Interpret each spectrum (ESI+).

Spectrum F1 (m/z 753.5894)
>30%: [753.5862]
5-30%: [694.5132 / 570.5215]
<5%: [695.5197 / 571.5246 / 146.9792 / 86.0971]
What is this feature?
[M+Na]+ of SM 36:1;O2, C41H83N2O6P. Eluted at 3723 s.
Annotated peaks: 753.5862: C41H83N2NaO6P+ precursor; 694.5132: C38H74NNaO6P+ loss of C3H9N; 86.0971: C5H12N+

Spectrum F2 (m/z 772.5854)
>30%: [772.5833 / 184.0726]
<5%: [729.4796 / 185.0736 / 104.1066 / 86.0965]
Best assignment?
Ion formula C43H83NO8P+; adduct and structure open. Eluted at 3726 s.
Annotated peaks: 772.5833: C43H83NO8P+ precursor; 184.0726: C5H15NO4P+

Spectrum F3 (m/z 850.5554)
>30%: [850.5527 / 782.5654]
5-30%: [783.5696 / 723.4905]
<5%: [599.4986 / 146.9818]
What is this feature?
No annotation. Eluted at 3744 s.

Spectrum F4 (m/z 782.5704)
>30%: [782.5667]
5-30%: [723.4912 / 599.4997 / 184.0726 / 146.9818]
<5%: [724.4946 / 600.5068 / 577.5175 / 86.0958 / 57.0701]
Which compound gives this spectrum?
Ion formula C42H82NNaO8P+; adduct and structure open. Eluted at 3750 s.
Annotated peaks: 782.5667: C42H82NNaO8P+ precursor; 723.4912: C39H73NaO8P+ loss of C3H9N; 146.9818: C2H5NaO4P+; 86.0958: C5H12N+; 57.0701: C4H9+

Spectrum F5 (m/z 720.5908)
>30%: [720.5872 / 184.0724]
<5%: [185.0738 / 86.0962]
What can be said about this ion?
[M+H]+ of PC O-32:0, C40H82NO7P. Eluted at 3768 s.
Annotated peaks: 720.5872: C40H83NO7P+ precursor; 184.0724: C5H15NO4P+

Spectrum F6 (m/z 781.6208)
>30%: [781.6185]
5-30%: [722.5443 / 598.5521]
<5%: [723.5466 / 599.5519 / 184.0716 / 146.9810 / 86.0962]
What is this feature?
[M+Na]+ of SM 38:1;O2, C43H87N2O6P. Eluted at 3790 s.
Annotated peaks: 781.6185: C43H87N2NaO6P+ precursor; 722.5443: C40H78NNaO6P+ loss of C3H9N; 146.9810: C2H5NaO4P+; 86.0962: C5H12N+

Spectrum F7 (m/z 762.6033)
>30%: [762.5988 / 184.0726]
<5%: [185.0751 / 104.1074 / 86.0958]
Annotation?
Likely formula C42H84NO8P ([M+H]+, ion C42H85NO8P+). Eluted at 3794 s.
Annotated peaks: 762.5988: C42H85NO8P+ precursor; 184.0726: C5H15NO4P+

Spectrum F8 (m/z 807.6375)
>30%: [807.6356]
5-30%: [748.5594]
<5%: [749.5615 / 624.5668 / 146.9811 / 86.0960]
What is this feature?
[M+Na]+ of SM 40:2;O2, C45H89N2O6P. Eluted at 3799 s.
Annotated peaks: 807.6356: C45H89N2NaO6P+ precursor; 748.5594: C42H80NNaO6P+ loss of C3H9N; 146.9811: C2H5NaO4P+; 86.0960: C5H12N+

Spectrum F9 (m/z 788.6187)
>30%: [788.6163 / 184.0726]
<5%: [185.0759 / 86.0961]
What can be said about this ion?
Likely formula C44H86NO8P ([M+H]+, ion C44H87NO8P+). Class: Glycerophospholipids. Eluted at 3804 s.
Annotated peaks: 788.6163: C44H87NO8P+ precursor; 184.0726: C5H15NO4P+

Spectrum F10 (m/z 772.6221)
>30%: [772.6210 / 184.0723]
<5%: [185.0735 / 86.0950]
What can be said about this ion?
[M+H]+ of PC O-36:2, C44H86NO7P. Eluted at 3810 s.
Annotated peaks: 772.6210: C44H87NO7P+ precursor; 184.0723: C5H15NO4P+

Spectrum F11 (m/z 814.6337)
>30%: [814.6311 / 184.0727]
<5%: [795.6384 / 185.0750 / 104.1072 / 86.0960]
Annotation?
phosphatidylcholine; PC 38:2; C46H88NO8P; [M+H]+. Eluted at 3827 s.
Annotated peaks: 814.6311: C46H89NO8P+ precursor; 184.0727: C5H15NO4P+

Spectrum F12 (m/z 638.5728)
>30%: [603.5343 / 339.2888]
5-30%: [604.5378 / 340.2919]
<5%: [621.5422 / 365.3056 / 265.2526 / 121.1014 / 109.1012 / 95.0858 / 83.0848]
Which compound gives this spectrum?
Fragments are those of a diacylglycerol. Mass fits DG 18:1_18:1, C39H72O5, as [M+NH4]+. Eluted at 3855 s.
Annotated peaks: 603.5343: C39H71O4+ loss of H2O + NH3; 339.2888: C21H39O3+; 265.2526: C18H33O+

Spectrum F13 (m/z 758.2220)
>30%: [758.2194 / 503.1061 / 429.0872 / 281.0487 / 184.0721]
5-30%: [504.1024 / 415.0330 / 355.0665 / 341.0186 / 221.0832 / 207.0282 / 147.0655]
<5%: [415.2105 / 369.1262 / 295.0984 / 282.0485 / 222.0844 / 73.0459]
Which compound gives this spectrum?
Not annotated. Eluted at 3869 s.

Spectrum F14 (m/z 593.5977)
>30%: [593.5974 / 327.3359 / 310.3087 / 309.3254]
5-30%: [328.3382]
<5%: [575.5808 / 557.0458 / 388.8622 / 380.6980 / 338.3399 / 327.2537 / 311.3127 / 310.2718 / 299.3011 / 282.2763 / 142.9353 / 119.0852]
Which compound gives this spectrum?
Likely formula C38H76N2O2 ([M+H]+, ion C38H77N2O2+). Eluted at 3877 s.
Possible structures for C38H76N2O2 [M+H]+ (probability): CCCCCCCCCCCCCCCCCC(=O)NCCNC(=O)CCCCCCCCCCCCCCCCC 0.58; none of these 0.42
Annotated peaks: 593.5974: C38H77N2O2+ precursor; 327.3359: C20H43N2O+; 310.3087: C20H40NO+; 309.3254: C20H41N2+

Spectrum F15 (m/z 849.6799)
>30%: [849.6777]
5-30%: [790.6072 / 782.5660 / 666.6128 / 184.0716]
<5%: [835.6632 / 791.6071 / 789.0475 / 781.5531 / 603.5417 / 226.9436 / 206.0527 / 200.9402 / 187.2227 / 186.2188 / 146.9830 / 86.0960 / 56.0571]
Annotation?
[M+Na]+ of SM 43:2;O2, C48H95N2O6P. Eluted at 3901 s.
Annotated peaks: 849.6777: C48H95N2NaO6P+ precursor; 835.6632: C47H93N2NaO6P+ loss of CH2; 790.6072: C45H86NNaO6P+ loss of C3H9N; 666.6128: C43H81NNaO2+; 146.9830: C4H4O4P+; 86.0960: C5H12N+

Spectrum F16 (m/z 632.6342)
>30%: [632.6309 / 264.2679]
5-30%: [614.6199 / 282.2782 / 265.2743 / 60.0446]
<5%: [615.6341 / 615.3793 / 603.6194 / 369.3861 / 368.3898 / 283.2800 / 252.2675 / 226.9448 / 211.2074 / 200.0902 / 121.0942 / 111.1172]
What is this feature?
Ion formula C42H82NO2+; adduct and structure open. Class: Sphingolipids. Eluted at 3990 s.
Annotated peaks: 632.6309: C42H82NO2+ precursor; 614.6199: C42H80NO+ loss of H2O; 282.2782: C18H36NO+; 264.2679: C18H34N+; 60.0446: C2H6NO+

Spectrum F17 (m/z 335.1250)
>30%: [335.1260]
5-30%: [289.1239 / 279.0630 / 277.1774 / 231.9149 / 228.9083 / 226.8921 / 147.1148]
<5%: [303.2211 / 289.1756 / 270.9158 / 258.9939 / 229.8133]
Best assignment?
Unassigned. Eluted at 4013 s.

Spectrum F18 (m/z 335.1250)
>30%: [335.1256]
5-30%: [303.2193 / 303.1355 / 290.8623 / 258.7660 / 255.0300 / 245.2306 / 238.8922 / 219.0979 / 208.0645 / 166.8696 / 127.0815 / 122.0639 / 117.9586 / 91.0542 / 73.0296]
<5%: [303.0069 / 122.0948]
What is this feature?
No confident match or formula. Eluted at 4305 s.

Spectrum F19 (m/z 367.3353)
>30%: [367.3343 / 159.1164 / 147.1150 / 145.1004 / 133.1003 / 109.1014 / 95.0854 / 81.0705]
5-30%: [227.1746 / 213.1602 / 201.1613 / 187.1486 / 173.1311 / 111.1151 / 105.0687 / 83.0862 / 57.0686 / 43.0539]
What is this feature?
Ion formula C27H43+; adduct and structure open. Eluted at 4309 s.
Annotated peaks: 367.3343: C27H43+ precursor; 187.1486: C14H19+; 173.1311: C13H17+; 159.1164: C12H15+; 145.1004: C11H13+; 133.1003: C10H13+; 109.1014: C8H13+; 105.0687: C8H9+; 95.0854: C7H11+; 83.0862: C6H11+; 81.0705: C6H9+; 43.0539: C3H7+

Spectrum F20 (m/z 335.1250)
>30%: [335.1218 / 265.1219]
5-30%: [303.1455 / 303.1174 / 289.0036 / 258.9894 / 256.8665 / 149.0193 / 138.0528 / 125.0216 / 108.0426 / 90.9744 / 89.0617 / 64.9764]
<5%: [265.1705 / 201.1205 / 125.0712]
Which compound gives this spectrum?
No confident match or formula. Eluted at 4320 s.

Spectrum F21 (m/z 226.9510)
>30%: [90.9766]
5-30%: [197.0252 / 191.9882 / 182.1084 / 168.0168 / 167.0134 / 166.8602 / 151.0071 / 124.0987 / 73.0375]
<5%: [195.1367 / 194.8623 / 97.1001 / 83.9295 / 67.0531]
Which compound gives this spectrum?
Unassigned. Eluted at 4368 s.

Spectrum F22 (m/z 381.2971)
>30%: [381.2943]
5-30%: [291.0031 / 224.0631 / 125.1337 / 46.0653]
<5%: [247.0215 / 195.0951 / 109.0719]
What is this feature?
Unknown. Eluted at 4376 s.

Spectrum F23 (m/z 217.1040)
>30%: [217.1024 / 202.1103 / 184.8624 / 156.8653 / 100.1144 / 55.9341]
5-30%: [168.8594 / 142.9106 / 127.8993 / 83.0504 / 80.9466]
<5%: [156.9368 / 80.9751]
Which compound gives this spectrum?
Unknown. Eluted at 4459 s.

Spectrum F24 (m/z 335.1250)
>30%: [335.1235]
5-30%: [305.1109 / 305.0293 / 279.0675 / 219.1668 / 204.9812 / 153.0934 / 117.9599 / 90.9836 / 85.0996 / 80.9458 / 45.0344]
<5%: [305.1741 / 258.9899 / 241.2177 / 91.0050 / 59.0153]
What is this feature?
No confident match or formula. Eluted at 4770 s.

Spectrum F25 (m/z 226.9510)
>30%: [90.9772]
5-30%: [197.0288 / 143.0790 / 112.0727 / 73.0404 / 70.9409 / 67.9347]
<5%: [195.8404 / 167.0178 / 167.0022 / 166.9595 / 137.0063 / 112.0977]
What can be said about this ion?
Not annotated. Eluted at 5097 s.

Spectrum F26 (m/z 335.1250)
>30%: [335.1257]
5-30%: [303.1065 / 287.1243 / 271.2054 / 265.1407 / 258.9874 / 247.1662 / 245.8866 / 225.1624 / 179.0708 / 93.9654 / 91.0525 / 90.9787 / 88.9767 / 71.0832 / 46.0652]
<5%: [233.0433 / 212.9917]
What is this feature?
No annotation. Eluted at 5263 s.

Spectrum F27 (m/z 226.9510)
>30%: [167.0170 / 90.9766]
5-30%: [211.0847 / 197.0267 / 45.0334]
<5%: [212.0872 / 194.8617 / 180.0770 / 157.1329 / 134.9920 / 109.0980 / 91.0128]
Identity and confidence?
Unassigned. Eluted at 5279 s.

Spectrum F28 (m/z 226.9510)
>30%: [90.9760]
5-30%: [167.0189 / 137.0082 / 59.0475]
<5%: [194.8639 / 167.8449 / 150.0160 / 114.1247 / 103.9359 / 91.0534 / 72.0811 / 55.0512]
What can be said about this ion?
No annotation. Eluted at 5422 s.

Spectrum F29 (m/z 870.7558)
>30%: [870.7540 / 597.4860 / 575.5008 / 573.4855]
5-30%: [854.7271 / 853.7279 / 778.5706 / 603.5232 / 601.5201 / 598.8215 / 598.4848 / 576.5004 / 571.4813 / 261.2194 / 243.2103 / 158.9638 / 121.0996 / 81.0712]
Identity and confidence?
Ion formula C55H100NO6+; adduct and structure open. Class: Glycerolipids. Eluted at 5457 s.
Annotated peaks: 870.7540: C55H100NO6+ precursor; 853.7279: C55H97O6+ loss of NH3; 601.5201: C39H69O4+; 598.4848: C38H64NO4+; 597.4860: C39H65O4+; 576.5004: C36H66NO4+; 575.5008: C37H67O4+; 573.4855: C37H65O4+; 261.2194: C18H29O+; 243.2103: C18H27+

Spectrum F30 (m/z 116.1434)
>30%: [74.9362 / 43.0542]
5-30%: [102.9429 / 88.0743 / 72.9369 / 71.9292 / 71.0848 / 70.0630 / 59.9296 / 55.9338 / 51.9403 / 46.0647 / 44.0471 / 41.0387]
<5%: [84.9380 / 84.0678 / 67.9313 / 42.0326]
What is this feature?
Likely formula C7H17N ([M+H]+, ion C7H18N+). Class: Organonitrogen compounds. Eluted at 5502 s.
Annotated peaks: 71.0848: C5H11+ loss of C2H7N; 46.0647: C2H8N+ loss of C5H10; 43.0542: C3H7+ loss of C4H11N; 41.0387: C3H5+ loss of C4H13N

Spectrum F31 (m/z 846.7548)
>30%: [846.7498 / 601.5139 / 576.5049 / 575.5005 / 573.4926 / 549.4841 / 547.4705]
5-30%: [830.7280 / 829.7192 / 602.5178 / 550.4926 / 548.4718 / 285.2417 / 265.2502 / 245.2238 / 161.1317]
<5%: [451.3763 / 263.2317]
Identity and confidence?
Ion formula C53H100NO6+; adduct and structure open. Class: Glycerolipids. Eluted at 5661 s.
Annotated peaks: 846.7498: C53H100NO6+ precursor; 575.5005: C37H67O4+; 549.4841: C35H65O4+; 547.4705: C35H63O4+; 451.3763: C28H51O4+; 285.2417: C17H33O3+; 161.1317: C12H17+

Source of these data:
Sample origin: Homo sapiens
Instrument: 6545 Q-TOF LC/MS
Study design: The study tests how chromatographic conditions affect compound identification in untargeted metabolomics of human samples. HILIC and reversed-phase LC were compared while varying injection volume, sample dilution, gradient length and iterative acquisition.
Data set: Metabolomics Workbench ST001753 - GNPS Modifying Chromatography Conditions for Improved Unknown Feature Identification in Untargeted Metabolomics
